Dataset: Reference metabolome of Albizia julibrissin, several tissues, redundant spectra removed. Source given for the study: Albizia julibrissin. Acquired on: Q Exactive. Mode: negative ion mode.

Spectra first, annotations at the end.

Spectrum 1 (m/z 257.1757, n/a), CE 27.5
	57.0331 : 1
	59.0124 : 1
	71.0362 : 1
	83.0490 : 1
	167.1433 : 1 "C11H19O-"
	169.1586 : 2
	183.1754 : 1 "C12H23O-"
	195.1388 : 1 "C12H19O2-"
	197.1549 : 1 "C12H21O2-"
	203.9725 : 1
	211.1697 : 2 "C13H23O2-"
	213.1491 : 11 "C12H21O3-"
	221.1551 : 1 "C14H21O2-"
	227.1648 : 2 "C13H23O3-"
	237.1486 : 1
	239.1650 : 8 "C14H23O3-"
	255.1604 : 4
	257.1758 : 100 "C14H25O4- precursor"
Spectrum 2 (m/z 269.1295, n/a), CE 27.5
	211.0870 : 14 "C13H11N2O-"
	225.1027 : 17 "C14H13N2O-"
	226.1062 : 2
	239.0823 : 9 "C14H11N2O2-"
	253.0974 : 4 "C15H13N2O2-"
	254.1059 : 46 "C15H14N2O2-•"
	255.1089 : 4
	269.1295 : 100 "C16H17N2O2- precursor"
Spectrum 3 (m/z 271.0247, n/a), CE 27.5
	109.0284 : 1
	133.0284 : 4
	143.0495 : 3
	157.0290 : 2
	171.0445 : 5 "C11H7O2-"
	173.0238 : 2
	175.0396 : 2
	187.0393 : 3 "C11H7O3-"
	198.0319 : 2
	199.0396 : 9 "C12H7O3-"
	201.0190 : 3
	203.0343 : 3
	215.0348 : 7 "C12H7O4-"
	227.0346 : 7 "C13H7O4-"
	229.0138 : 3
	242.0218 : 2
	243.0297 : 9 "C13H7O5-"
	271.0249 : 100 "C14H7O6- precursor"
Spectrum 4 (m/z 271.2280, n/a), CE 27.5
	223.2065 : 4 "C15H27O-"
	225.2220 : 66 "C15H29O-"
	226.2254 : 4
	271.2279 : 100 "C16H31O3- precursor"
Spectrum 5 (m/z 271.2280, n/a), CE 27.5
	125.0233 : 1
	225.2221 : 5 "C15H29O-"
	253.2175 : 1 "C16H29O2-"
	269.2128 : 1
	271.2280 : 100 "C16H31O3- precursor"
Spectrum 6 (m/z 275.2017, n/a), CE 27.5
	59.0125 : 14
	85.9627 : 10
	119.0491 : 11
	231.2110 : 100 "C17H27-"
	275.2018 : 71 "C18H27O2- precursor"
Spectrum 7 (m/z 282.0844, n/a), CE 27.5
	107.0352 : 4 "C3H7O4-"
	108.0193 : 5
	126.0299 : 9
	133.0146 : 28 "C4H5O5-"
	150.0413 : 100
	282.0846 : 24 "C10H12N5O5- precursor"
Spectrum 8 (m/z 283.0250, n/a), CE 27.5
	63.0227 : 5
	65.0019 : 5
	88.0392 : 9
	107.0127 : 4
	117.0335 : 15
	141.0338 : 5
	155.0495 : 5
	159.0443 : 5
	182.0366 : 6
	183.0445 : 20 "C12H7O2-"
	185.0237 : 4
	211.0395 : 8 "C13H7O3-"
	227.0344 : 7 "C13H7O4-"
	255.0297 : 80
	256.0332 : 5
	283.0247 : 100 "C15H7O6- precursor"

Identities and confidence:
1 (257.1757): The ion is C14H25O4-.
2 (269.1295): Ion C16H17N2O2-, likely [M-H]- of C16H18N2O2; structure open.
Structure candidates for C16H18N2O2 [M-H]-, most likely first: 12% CC(C)C=c1c(=O)[nH]c(=Cc2ccccc2)c(=O)n1C | 7% CC(C)C=c1[nH]c(=O)c(=Cc2ccccc2)n(C)c1=O | 81% none of these
3 (271.0247): Ion C14H7O6-, likely [M-H]- of C14H8O6; structure open.
Structure candidates for C14H8O6 [M-H]-, most likely first: 13% 1,3,6,7-tetrahydroxyanthracene-9,10-dione, O=C1c2cc(O)c(O)cc2C(=O)c2c(O)cc(O)cc21 | 87% none of these
4 (271.2280): The ion is C16H31O3-. Class: Fatty Acyls.
5 (271.2280): The ion is C16H31O3-. Class: Fatty Acyls.
6 (275.2017): The ion is C18H27O2-. Class: Fatty Acyls.
7 (282.0844): [M-H]- of Guanosine (C10H13N5O5); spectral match. N=c1nc(O)c2ncn(C3OC(CO)C(O)C3O)c2[nH]1. Class: Purine nucleosides.
8 (283.0250): Ion C15H7O6-, likely [M-H]- of C15H8O6; structure open.
Structure candidates for C15H8O6 [M-H]-, most likely first: 5% Lupinalbin A, O=c1c2c(O)cc(O)cc2oc2oc3cc(O)ccc3c12 | 4% 1,3,7-trihydroxy-[1]benzofuro[3,2-b]chromen-11-one, O=c1c2oc3ccc(O)cc3c2oc2cc(O)cc(O)c12 | 3% O=c1c(O)c(-c2ccc(O)cc2)oc2c3c(cc(O)c12)O3 (in silico) | 88% none of these
